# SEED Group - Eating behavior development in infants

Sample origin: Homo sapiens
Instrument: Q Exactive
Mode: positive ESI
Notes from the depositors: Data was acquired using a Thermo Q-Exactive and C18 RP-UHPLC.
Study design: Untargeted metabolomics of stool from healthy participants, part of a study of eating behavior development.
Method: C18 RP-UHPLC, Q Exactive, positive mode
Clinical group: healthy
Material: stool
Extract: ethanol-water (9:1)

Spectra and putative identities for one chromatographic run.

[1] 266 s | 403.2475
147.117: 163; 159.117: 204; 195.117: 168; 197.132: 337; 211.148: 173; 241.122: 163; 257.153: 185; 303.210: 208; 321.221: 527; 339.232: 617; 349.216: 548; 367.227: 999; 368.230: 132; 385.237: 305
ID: [M+H]+ of Dehydrocholic acid (C24H34O5); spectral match. CC(CCC(=O)O)C1CCC2C3C(=O)CC4CC(=O)CCC4(C)C3CC(=O)C12C. (Lipids and lipid-like molecules > Steroids and steroid derivatives).
Fragment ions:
- 385.237 C24H33O4+
- 367.227 C24H31O3+
- 349.216 C24H29O2+
- 339.232 C23H31O2+
- 321.221 C23H29O+
- 303.210 C23H27+
- 257.153 C17H21O2+
- 241.122 C16H17O2+
- 211.148 C16H19+
- 197.132 C15H17+
- 195.117 C15H15+
- 159.117 C12H15+
- 147.117 C11H15+

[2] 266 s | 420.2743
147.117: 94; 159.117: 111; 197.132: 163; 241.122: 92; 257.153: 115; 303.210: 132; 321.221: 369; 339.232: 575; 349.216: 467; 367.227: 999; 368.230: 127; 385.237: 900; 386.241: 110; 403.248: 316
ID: Level 3: C24H34O5 | [M+NH4]+ | Dehydrocholic acid or isomer | CC(CCC(=O)O)C1CCC2C3C(=O)CC4CC(=O)CCC4(C)C3CC(=O)C12C. Class: Lipids and lipid-like molecules / Steroids and steroid derivatives.
Fragment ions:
- 403.248 C24H35O5+
- 385.237 C24H33O4+
- 367.227 C24H31O3+
- 349.216 C24H29O2+
- 339.232 C23H31O2+
- 321.221 C23H29O+
- 197.132 C15H17+
- 159.117 C12H15+
- 147.117 C11H15+

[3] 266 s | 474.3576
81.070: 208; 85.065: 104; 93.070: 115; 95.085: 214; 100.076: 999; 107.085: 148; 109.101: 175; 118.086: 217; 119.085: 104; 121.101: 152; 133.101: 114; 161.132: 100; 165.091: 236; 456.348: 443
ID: Composition C29H48NO4+; not identified further. Class: Steroids and steroid derivatives.
Fragment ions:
- 456.348 C29H46NO3+
- 165.091 C10H13O2+
- 161.132 C12H17+
- 121.101 C9H13+
- 119.085 C9H11+
- 118.086 C5H12NO2+
- 109.101 C8H13+
- 107.085 C8H11+
- 100.076 C5H10NO+
- 95.085 C7H11+
- 93.070 C7H9+
- 85.065 C5H9O+
- 81.070 C6H9+

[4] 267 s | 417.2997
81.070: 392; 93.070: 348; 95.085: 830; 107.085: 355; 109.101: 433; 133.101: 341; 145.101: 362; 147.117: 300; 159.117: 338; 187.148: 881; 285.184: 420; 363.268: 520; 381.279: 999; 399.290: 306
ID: Level 3: related to the [M+H-H2O]+ ion of cholic acid, CC(CCC(=O)O)C1CCC2C3C(O)CC4CC(O)CCC4(C)C3CC(O)C12C, with +C2H2 (+26.0157 Da). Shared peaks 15, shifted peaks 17. That gives C26H41O4+. The link is tentative.
Fragment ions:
- 399.290 C26H39O3+
- 381.279 C26H37O2+
- 363.268 C26H35O+
- 285.184 C19H25O2+
- 187.148 C14H19+
- 159.117 C12H15+
- 147.117 C11H15+
- 145.101 C11H13+
- 109.101 C8H13+
- 107.085 C8H11+
- 95.085 C7H11+
- 93.070 C7H9+
- 81.070 C6H9+

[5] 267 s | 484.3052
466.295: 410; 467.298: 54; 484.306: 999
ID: Likely formula C29H41NO5 ([M+H]+, ion C29H42NO5+).
Ranked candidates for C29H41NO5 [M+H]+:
- CC1CC(=O)C2CC(=O)C3C(C)(CC45OC(=O)CC3(C)C4(C)CCC34CC(C)CC(CN35)O4)C2C1 (in silico) 0.13
- C=C1CC2C(CC(=O)C3C2(C)CC24OC(=O)CC3(C)C2(C)CCC23CC(C)CC(CN24)O3)CC1O 0.06
- none of these 0.81
Fragment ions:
- 484.306 precursor
- 466.295 C29H40NO4+

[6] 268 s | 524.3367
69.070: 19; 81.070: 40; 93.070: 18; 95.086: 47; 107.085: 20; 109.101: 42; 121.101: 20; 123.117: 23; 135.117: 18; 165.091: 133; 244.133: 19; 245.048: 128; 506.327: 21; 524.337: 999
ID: Formula only (level 4): ion C32H46NO5+; adduct uncertain.
Fragment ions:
- 524.337 precursor
- 506.327 C32H44NO4+
- 244.133 C15H18NO2+
- 165.091 C10H13O2+
- 135.117 C10H15+
- 123.117 C9H15+
- 121.101 C9H13+
- 109.101 C8H13+
- 107.085 C8H11+
- 95.086 C7H11+
- 93.070 C7H9+
- 81.070 C6H9+
- 69.070 C5H9+

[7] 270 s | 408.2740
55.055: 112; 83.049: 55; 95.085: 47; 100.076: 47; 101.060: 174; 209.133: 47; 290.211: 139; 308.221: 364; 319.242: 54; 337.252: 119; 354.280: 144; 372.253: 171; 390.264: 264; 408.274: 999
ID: Composition C23H38NO5+; not identified further.
Fragment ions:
- 408.274 precursor
- 390.264 C23H36NO4+
- 372.253 C23H34NO3+
- 308.221 C18H30NO3+
- 290.211 C18H28NO2+
- 209.133 C16H17+
- 101.060 C5H9O2+
- 100.076 C5H10NO+
- 95.085 C7H11+
- 83.049 C5H7O+
- 55.055 C4H7+

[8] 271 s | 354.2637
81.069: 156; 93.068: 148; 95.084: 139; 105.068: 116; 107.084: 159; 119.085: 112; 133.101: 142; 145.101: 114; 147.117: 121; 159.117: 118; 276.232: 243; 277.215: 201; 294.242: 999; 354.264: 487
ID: Composition C20H36NO4+; not identified further.
Fragment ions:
- 354.264 precursor
- 294.242 C18H32NO2+
- 277.215 C18H29O2+
- 276.232 C18H30NO+
- 159.117 C12H15+
- 147.117 C11H15+
- 145.101 C11H13+
- 119.085 C9H11+

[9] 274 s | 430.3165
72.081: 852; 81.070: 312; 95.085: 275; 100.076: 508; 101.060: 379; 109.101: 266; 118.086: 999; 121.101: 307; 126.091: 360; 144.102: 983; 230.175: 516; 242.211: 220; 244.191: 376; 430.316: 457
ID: Ion formula probably C23H44NO6+.
Fragment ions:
- 430.316 precursor
- 244.191 C13H26NO3+
- 242.211 C14H28NO2+
- 230.175 C12H24NO3+
- 144.102 C7H14NO2+
- 126.091 C7H12NO+
- 121.101 C9H13+
- 118.086 C5H12NO2+
- 109.101 C8H13+
- 101.060 C5H9O2+
- 100.076 C5H10NO+
- 95.085 C7H11+
- 81.070 C6H9+
- 72.081 C4H10N+

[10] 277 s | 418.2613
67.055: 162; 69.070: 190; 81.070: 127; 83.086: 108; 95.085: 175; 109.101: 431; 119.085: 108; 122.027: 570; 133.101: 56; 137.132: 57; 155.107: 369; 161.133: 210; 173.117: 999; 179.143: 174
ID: Likely formula C21H39NO5S ([M+H]+, ion C21H40NO5S+). Class: Fatty Acyls.
Fragment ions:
- 179.143 C12H19O+
- 173.117 C9H17O3+
- 161.133 C12H17+
- 155.107 C9H15O2+
- 137.132 C10H17+
- 122.027 C3H8NO2S+
- 119.085 C9H11+
- 109.101 C8H13+
- 95.085 C7H11+
- 83.086 C6H11+
- 81.070 C6H9+
- 69.070 C5H9+
- 67.055 C5H7+

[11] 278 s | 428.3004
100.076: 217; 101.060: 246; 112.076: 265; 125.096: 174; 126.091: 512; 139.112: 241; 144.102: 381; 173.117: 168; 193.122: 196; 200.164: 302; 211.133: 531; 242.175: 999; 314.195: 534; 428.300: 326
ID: Composition C23H42NO6+; not identified further.
Fragment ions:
- 428.300 precursor
- 314.195 C16H28NO5+
- 242.175 C13H24NO3+
- 211.133 C12H19O3+
- 200.164 C11H22NO2+
- 193.122 C12H17O2+
- 173.117 C9H17O3+
- 144.102 C7H14NO2+
- 139.112 C9H15O+
- 126.091 C7H12NO+
- 125.096 C8H13O+
- 112.076 C6H10NO+
- 101.060 C5H9O2+
- 100.076 C5H10NO+

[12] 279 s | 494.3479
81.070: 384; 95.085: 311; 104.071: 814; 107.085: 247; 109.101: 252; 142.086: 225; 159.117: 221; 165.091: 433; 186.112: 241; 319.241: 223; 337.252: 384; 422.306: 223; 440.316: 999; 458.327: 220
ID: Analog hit: Cholylsarcosine | CC(CCC(=O)N(C)CC(=O)O)C1CCC2C3C(O)CC4CC(O)CCC4(C)C3CC(O)C12C | [M+H]+ | delta +14.0157 | +CH2. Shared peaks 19, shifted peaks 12. So [M+H]+ of C28H47NO6. The formula is firmer than the structure.
Fragment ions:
- 458.327 C28H44NO4+
- 440.316 C28H42NO3+
- 186.112 C9H16NO3+
- 159.117 C12H15+
- 109.101 C8H13+
- 107.085 C8H11+
- 104.071 C4H10NO2+
- 95.085 C7H11+
- 81.070 C6H9+

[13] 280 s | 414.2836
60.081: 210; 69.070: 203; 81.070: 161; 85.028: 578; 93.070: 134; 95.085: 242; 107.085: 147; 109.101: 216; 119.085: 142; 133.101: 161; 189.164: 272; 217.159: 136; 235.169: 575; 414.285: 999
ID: CAR 15:2;O2, C22H39NO6, [M+H]+; acylcarnitine by its class-specific fragments.
Fragment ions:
- 414.285 precursor
- 235.169 C15H23O2+
- 217.159 C15H21O+
- 189.164 C14H21+
- 119.085 C9H11+
- 109.101 C8H13+
- 107.085 C8H11+
- 95.085 C7H11+
- 93.070 C7H9+
- 85.028 C4H5O2+
- 81.070 C6H9+
- 69.070 C5H9+
- 60.081 C3H10N+

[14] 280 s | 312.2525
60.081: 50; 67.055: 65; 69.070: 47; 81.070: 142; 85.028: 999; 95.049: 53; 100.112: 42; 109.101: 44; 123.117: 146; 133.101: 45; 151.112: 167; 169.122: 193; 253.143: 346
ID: Composition C18H34NO3+; not identified further.
Fragment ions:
- 169.122 C10H17O2+
- 151.112 C10H15O+
- 123.117 C9H15+
- 109.101 C8H13+
- 100.112 C6H14N+
- 95.049 C6H7O+
- 85.028 C4H5O2+
- 81.070 C6H9+
- 69.070 C5H9+
- 67.055 C5H7+
- 60.081 C3H10N+

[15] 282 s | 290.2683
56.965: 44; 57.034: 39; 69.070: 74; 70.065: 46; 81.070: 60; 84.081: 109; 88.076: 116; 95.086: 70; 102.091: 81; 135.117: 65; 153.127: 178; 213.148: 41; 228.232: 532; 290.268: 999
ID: Composition C16H36NO3+; not identified further.
Fragment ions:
- 290.268 precursor
- 228.232 C14H30NO+
- 153.127 C10H17O+
- 135.117 C10H15+
- 102.091 C5H12NO+
- 95.086 C7H11+
- 88.076 C4H10NO+
- 84.081 C5H10N+
- 81.070 C6H9+
- 70.065 C4H8N+
- 69.070 C5H9+
- 57.034 C3H5O+

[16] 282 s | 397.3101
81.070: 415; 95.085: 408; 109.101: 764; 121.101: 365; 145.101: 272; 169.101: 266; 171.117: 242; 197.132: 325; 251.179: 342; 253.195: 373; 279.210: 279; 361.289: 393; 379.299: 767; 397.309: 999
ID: Composition C27H41O2+; not identified further. Class: Steroids and steroid derivatives.
Fragment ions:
- 397.309 precursor
- 379.299 C27H39O+
- 361.289 C27H37+
- 279.210 C21H27+
- 253.195 C19H25+
- 251.179 C19H23+
- 197.132 C15H17+
- 171.117 C13H15+
- 169.101 C13H13+
- 145.101 C11H13+
- 121.101 C9H13+
- 109.101 C8H13+
- 95.085 C7H11+
- 81.070 C6H9+

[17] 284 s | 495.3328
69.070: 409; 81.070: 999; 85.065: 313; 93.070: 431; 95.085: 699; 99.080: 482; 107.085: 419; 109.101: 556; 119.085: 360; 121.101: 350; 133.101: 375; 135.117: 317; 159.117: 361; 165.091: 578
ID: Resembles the [M+H]+ spectrum of carbenoxolone (CC1(C(=O)O)CCC2(C)CCC3(C)C(=CC(=O)C4C5(C)CCC(OC(=O)CCC(=O)O)C(C)(C)C5CCC43C)C2C1, m/z 571.3629); the precursor differs by -C6H4. 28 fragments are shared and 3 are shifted. Formula C28H46O7, [M+H]+. The scaffold is a hypothesis.
Fragment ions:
- 159.117 C12H15+
- 135.117 C10H15+
- 121.101 C9H13+
- 119.085 C9H11+
- 109.101 C8H13+
- 107.085 C8H11+
- 99.080 C6H11O+
- 95.085 C7H11+
- 93.070 C7H9+
- 85.065 C5H9O+
- 81.070 C6H9+
- 69.070 C5H9+

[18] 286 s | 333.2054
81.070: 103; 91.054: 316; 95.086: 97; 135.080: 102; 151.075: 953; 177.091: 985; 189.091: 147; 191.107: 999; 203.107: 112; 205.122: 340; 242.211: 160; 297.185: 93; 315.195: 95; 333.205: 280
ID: Likely formula C20H28O4 ([M+H]+, ion C20H29O4+).
Ranked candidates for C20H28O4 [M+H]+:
- 7'-carboxy-gamma-tocotrienol, CC(=CCCC1(C)CCc2cc(O)c(C)c(C)c2O1)CCC(=O)O 0.39
- CCOC(=O)C(C)=CCCC1(C)CCc2cc(O)c(C)c(C)c2O1 0.11
- none of these 0.50
Fragment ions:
- 333.205 precursor
- 315.195 C20H27O3+
- 297.185 C20H25O2+
- 205.122 C13H17O2+
- 203.107 C13H15O2+
- 191.107 C12H15O2+
- 189.091 C12H13O2+
- 177.091 C11H13O2+
- 151.075 C9H11O2+
- 135.080 C9H11O+
- 95.086 C7H11+
- 91.054 C7H7+
- 81.070 C6H9+

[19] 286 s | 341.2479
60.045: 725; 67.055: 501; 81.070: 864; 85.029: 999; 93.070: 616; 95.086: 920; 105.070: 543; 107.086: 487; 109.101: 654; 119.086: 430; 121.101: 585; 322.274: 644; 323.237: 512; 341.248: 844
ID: Composition C23H33O2+; not identified further.
Fragment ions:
- 341.248 precursor
- 323.237 C23H31O+
- 121.101 C9H13+
- 119.086 C9H11+
- 109.101 C8H13+
- 107.086 C8H11+
- 105.070 C8H9+
- 95.086 C7H11+
- 93.070 C7H9+
- 85.029 C4H5O2+
- 81.070 C6H9+
- 67.055 C5H7+

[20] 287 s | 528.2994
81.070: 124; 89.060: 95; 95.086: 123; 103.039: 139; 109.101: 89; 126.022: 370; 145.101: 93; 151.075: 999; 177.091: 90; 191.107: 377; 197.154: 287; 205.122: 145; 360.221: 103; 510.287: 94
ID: Likely formula C27H45NO7S ([M+H]+, ion C27H46NO7S+).
Fragment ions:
- 510.287 C27H44NO6S+
- 360.221 C18H34NO4S+
- 205.122 C13H17O2+
- 197.154 C12H21O2+
- 191.107 C12H15O2+
- 177.091 C11H13O2+
- 151.075 C9H11O2+
- 145.101 C11H13+
- 126.022 C2H8NO3S+
- 109.101 C8H13+
- 103.039 C4H7O3+
- 95.086 C7H11+
- 81.070 C6H9+

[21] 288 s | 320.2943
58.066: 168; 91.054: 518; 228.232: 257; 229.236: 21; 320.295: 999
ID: Likely formula C21H38NO ([M]+, ion C21H38NO+). Class: Benzene and substituted derivatives.
Ranked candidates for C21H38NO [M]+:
- benzyl-(12-hydroxydodecyl)-dimethylazanium, C[N+](C)(CCCCCCCCCCCCO)Cc1ccccc1 0.48
- benzyl-(2-hydroxydodecyl)-dimethylazanium, CCCCCCCCCCC(O)C[N+](C)(C)Cc1ccccc1 0.12
- benzyl-(11-hydroxydodecyl)-dimethylazanium, CC(O)CCCCCCCCCC[N+](C)(C)Cc1ccccc1 0.10
- none of these 0.30
Fragment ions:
- 320.295 precursor
- 228.232 C14H30NO+
- 91.054 C7H7+
- 58.066 C3H8N+

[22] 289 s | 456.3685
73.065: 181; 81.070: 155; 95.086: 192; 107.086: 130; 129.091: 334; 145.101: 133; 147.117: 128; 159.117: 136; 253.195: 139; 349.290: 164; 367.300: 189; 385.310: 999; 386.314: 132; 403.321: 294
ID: Composition C26H50NO5+; not identified further. Class: Steroids and steroid derivatives.
Fragment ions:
- 403.321 C26H43O3+
- 385.310 C26H41O2+
- 367.300 C26H39O+
- 159.117 C12H15+
- 147.117 C11H15+
- 145.101 C11H13+
- 129.091 C7H13O2+
- 107.086 C8H11+
- 95.086 C7H11+
- 81.070 C6H9+
- 73.065 C4H9O+

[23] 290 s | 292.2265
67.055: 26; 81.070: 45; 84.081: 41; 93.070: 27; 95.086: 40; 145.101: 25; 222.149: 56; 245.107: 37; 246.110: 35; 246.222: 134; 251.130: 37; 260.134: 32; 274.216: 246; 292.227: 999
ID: Composition C18H30NO2+; not identified further.
Fragment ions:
- 292.227 precursor
- 274.216 C18H28NO+
- 246.222 C17H28N+
- 222.149 C13H20NO2+
- 145.101 C11H13+
- 95.086 C7H11+
- 93.070 C7H9+
- 84.081 C5H10N+
- 81.070 C6H9+
- 67.055 C5H7+

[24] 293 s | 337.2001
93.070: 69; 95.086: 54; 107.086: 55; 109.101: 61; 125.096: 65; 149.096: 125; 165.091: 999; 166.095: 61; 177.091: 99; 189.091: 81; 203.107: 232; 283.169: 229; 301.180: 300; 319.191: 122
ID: Composition C19H29O5+; not identified further.
Fragment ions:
- 319.191 C19H27O4+
- 301.180 C19H25O3+
- 283.169 C19H23O2+
- 203.107 C13H15O2+
- 189.091 C12H13O2+
- 177.091 C11H13O2+
- 165.091 C10H13O2+
- 149.096 C10H13O+
- 125.096 C8H13O+
- 109.101 C8H13+
- 107.086 C8H11+
- 95.086 C7H11+
- 93.070 C7H9+

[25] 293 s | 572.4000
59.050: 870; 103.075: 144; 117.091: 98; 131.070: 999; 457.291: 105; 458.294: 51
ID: Likely formula C27H54O11 ([M+NH4]+, ion C27H58NO11+).
Ranked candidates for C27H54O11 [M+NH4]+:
- CC(O)COC(C)COC(C)COC(C)COC(C)COC(C)COC(C)COC(C)COC(C)C(=O)O (in silico) 0.10
- CC(O)COC(C)COC(C)COC(C)C(=O)OC(C)COC(C)COC(C)COC(C)COC(C)CO 0.08
- CC(O)COC(C)COC(C)COC(C)COC(C)COC(C)COC(C)COC(C)COCCC(=O)O 0.07
- none of these 0.75
Fragment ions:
- 131.070 C6H11O3+
- 117.091 C6H13O2+
- 103.075 C5H11O2+
- 59.050 C3H7O+

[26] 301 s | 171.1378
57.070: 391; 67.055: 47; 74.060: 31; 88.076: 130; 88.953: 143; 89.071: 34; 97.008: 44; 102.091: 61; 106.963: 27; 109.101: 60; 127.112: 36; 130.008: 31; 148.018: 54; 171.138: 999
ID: Composition C10H19O2+; not identified further.
Fragment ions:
- 171.138 precursor
- 127.112 C8H15O+
- 109.101 C8H13+
- 67.055 C5H7+
- 57.070 C4H9+

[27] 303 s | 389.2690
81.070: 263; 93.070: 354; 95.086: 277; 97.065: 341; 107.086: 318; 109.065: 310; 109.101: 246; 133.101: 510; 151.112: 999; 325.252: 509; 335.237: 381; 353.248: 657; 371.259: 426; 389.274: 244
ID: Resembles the [M+H]+ spectrum of 9-acetyl-17-hydroxy-10,14-dimethyl-20-oxahexacyclo[11.9.0.0<2,10>.0<4,9>.0<14, 19>.0<19,21>]docosane (CC(=O)C12CCCCC1CC1C3CC4OC45CC(O)CCC5(C)C3CCC12C, m/z 387.2894); the precursor differs by +O -CH2. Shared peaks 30, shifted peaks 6. That gives C24H36O4 ([M+H]+). Treat the relationship as a lead only.
Fragment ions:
- 371.259 C24H35O3+
- 353.248 C24H33O2+
- 335.237 C24H31O+
- 325.252 C23H33O+
- 151.112 C10H15O+
- 109.101 C8H13+
- 109.065 C7H9O+
- 107.086 C8H11+
- 97.065 C6H9O+
- 95.086 C7H11+
- 93.070 C7H9+
- 81.070 C6H9+

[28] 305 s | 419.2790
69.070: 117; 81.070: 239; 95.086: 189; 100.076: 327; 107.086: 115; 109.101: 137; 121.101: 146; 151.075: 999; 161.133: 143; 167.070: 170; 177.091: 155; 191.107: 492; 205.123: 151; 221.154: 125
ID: Composition C25H39O5+; not identified further.
Fragment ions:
- 221.154 C14H21O2+
- 205.123 C13H17O2+
- 191.107 C12H15O2+
- 177.091 C11H13O2+
- 167.070 C9H11O3+
- 161.133 C12H17+
- 151.075 C9H11O2+
- 121.101 C9H13+
- 109.101 C8H13+
- 107.086 C8H11+
- 95.086 C7H11+
- 81.070 C6H9+
- 69.070 C5H9+

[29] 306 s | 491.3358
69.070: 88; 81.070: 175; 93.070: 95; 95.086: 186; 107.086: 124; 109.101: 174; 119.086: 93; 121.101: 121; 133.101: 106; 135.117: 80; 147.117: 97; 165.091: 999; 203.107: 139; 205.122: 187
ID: Composition C29H47O6+; not identified further. This ion alone may not settle the call.
Fragment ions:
- 205.122 C13H17O2+
- 203.107 C13H15O2+
- 165.091 C10H13O2+
- 147.117 C11H15+
- 135.117 C10H15+
- 121.101 C9H13+
- 119.086 C9H11+
- 109.101 C8H13+
- 107.086 C8H11+
- 95.086 C7H11+
- 93.070 C7H9+
- 81.070 C6H9+
- 69.070 C5H9+

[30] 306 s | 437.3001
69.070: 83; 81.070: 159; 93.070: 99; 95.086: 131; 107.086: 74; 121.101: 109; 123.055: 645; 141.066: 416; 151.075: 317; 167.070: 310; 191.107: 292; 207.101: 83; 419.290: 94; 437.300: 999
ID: Level 4: C24H40N2O5 | [M+H]+.
Fragment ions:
- 437.300 precursor
- 419.290 C24H39N2O4+
- 207.101 C12H15O3+
- 191.107 C12H15O2+
- 167.070 C9H11O3+
- 151.075 C9H11O2+
- 141.066 C6H9N2O2+
- 123.055 C6H7N2O+
- 121.101 C9H13+
- 107.086 C8H11+
- 95.086 C7H11+
- 93.070 C7H9+
- 81.070 C6H9+
- 69.070 C5H9+
